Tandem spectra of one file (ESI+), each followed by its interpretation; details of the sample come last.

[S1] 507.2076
strong (>30%): 85.0289 [C4H5O2+] 103.0392 [C4H7O3+] 127.0389 145.0494
medium (5-30%): 97.0287 [C5H5O2+] 99.0443 [C5H7O2+] 109.0286 [C6H5O2+] 163.0598 [C6H11O5+] 183.1013 [C10H15O3+] 201.1118 [C10H17O4+] 271.0812 [C12H15O7+] 289.0909 [C12H17O8+]
weak (<5%): 69.0340 81.0338 83.0496 137.0959 187.0600 [C8H11O5+] 253.0707
Annotation: Ion C22H35O13+, likely [M+H]+ of C22H34O13; structure open. Class: Saccharolipids. Elutes at 295 s.

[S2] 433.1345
strong (>30%): 127.0390
medium (5-30%): 69.0338 [C4H5O+] 81.0340 [C5H5O+] 85.0288 [C4H5O2+] 97.0286 [C5H5O2+] 99.0444 [C5H7O2+] 109.0286 [C6H5O2+] 145.0493 187.0599 [C8H11O5+]
weak (<5%): 53.0394 57.0345 71.0499 103.0397 [C4H7O3+] 169.0505 229.0709 253.0723 271.0814
Annotation: Ion formula C18H25O12+; adduct and structure open. Class: Saccharolipids. Elutes at 309 s.

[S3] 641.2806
strong (>30%): 133.1010 [C10H13+] 137.0961 [C9H13O+] 191.1427 [C13H19O+]
medium (5-30%): 73.8872 107.0862 [C8H11+] 109.0290 [C6H5O2+] 121.1013 [C9H13+] 127.0391 145.0495 165.0909 [C10H13O2+] 187.0604 [C8H11O5+] 303.0481 303.0833 337.3854
Annotation: Ion formula C31H45O14+; adduct and structure open. Elutes at 314 s.

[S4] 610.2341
strong (>30%): 109.0286 [C6H5O2+] 127.0389 231.0497 [C9H11O7+]
medium (5-30%): 81.0340 [C5H5O+] 85.0290 [C4H5O2+] 97.0288 [C5H5O2+] 99.0442 [C5H7O2+] 105.0185 [C3H5O4+] 145.0494 147.0294 [C5H7O5+] 159.0285 [C6H7O5+] 213.0385 [C9H9O6+] 249.0605 [C9H13O8+] 273.0584 291.0703 [C11H15O9+]
weak (<5%): 74.9853 504.8021
Annotation: Level 4: C25H36O16 | [M+NH4]+. Elutes at 317 s.

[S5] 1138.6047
strong (>30%): 85.0288 [C4H5O2+] 145.0493 325.1129 [C12H21O10+] 437.3405 [C30H45O2+]
medium (5-30%): 97.0288 [C5H5O2+] 127.0389 163.0598 [C6H11O5+] 173.1326 [C13H17+] 175.1479 [C13H19+] 187.1479 [C14H19+] 189.1633 [C14H21+] 201.1634 [C15H21+] 203.1794 [C15H23+] 289.0912 [C12H17O8+] 359.1135 [C19H19O7+] 455.3509 [C30H47O3+]
weak (<5%): 95.0859 [C7H11+] 109.1014 [C8H13+] 121.1012 159.1170 [C12H15+] 191.1425 [C13H19O+] 191.1800 247.1687 [C16H23O2+] 249.1839 342.4092 391.7756 409.3463 [C29H45O+] 419.3308 [C30H43O+]
Annotation: Ion C54H92NO24+, likely [M+NH4]+ of C54H88O24; structure open. Class: Prenol lipids. Elutes at 320 s.

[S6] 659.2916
strong (>30%): 127.0389 133.1011 [C10H13+] 137.0957 [C9H13O+] 191.1427 [C13H19O+]
medium (5-30%): 85.0289 [C4H5O2+] 103.0396 [C4H7O3+] 107.0856 [C8H11+] 109.0284 [C6H5O2+] 121.1013 [C9H13+] 135.0803 [C9H11O+] 145.0490 149.1333 [C11H17+] 187.0594 [C8H11O5+] 209.1534 [C13H21O2+] 251.8417 253.0704 [C12H13O6+] 271.0806 [C12H15O7+] 275.0598 [C7H15O11+] 289.0898 289.8907
weak (<5%): 69.0341 94.9069 97.0288 [C5H5O2+] 132.1495 163.0603 [C6H11O5+] 173.1332 [C13H17+] 205.0699 [C8H13O6+]
Annotation: Ion formula C31H47O15+; adduct and structure open. Elutes at 326 s.

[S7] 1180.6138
strong (>30%): 127.0391 205.0704 [C8H13O6+] 437.3405 [C30H45O2+]
medium (5-30%): 85.0288 [C4H5O2+] 95.0863 [C7H11+] 97.0292 [C5H5O2+] 109.0292 [C6H5O2+] 133.1012 [C10H13+] 145.0489 169.0502 [C8H9O4+] 173.1325 [C13H17+] 187.0598 [C8H11O5+] 189.1643 [C14H21+] 191.1798 [C14H23+] 203.1800 [C15H23+] 367.1246 [C14H23O11+] 409.3453 [C29H45O+] 455.3531 [C30H47O3+]
weak (<5%): 109.1019 149.1328 159.1169 [C12H15+] 163.0604 175.1480 [C13H19+] 180.9210 187.1493 247.1691 275.1978 393.3536
Annotation: Ion C56H94NO25+, likely [M+NH4]+ of C56H90O25; structure open. Class: Prenol lipids. Elutes at 336 s.

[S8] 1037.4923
strong (>30%): 347.0938 [C12H20NaO10+] 933.4819 993.5026 [C49H78NaO19+ (loss of CO2)] 1037.4900 [C50H78NaO21+ precursor]
medium (5-30%): 609.3740 [C35H54NaO7+] 745.8110
weak (<5%): 73.0501 91.8615 136.1710 333.9118 380.6685 388.6635 531.0542 778.3871
Annotation: Ion C50H78NaO21+, likely [M+Na]+ of C50H78O21; structure open. Class: Prenol lipids. Elutes at 352 s.

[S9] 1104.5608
strong (>30%): 437.3410 [C30H45O2+]
medium (5-30%): 82.8657 85.0292 [C4H5O2+] 95.0862 [C7H11+] 127.0392 145.0487 147.1167 [C11H15+] 161.1327 [C12H17+] 175.1481 [C13H19+] 187.1484 [C14H19+] 189.1645 [C14H21+] 201.1649 203.1793 [C15H23+] 205.0718 409.3471 [C29H45O+] 419.3310 [C30H43O+] 455.3521 [C30H47O3+] 541.3544 745.7821
weak (<5%): 97.0842 109.1020 [C8H13+] 119.0863 [C9H11+] 157.9524 159.1177 269.2259 [C20H29+] 309.3096 414.0945 428.1969
Annotation: Ion C53H86NO23+, likely [M+NH4]+ of C53H82O23; structure open. Elutes at 366 s.

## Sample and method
Organism: Aechmea nudicaulis
MS platform: Orbitrap Fusion
Setting: botanical garden, adult live plants
Material: stem
Dataset: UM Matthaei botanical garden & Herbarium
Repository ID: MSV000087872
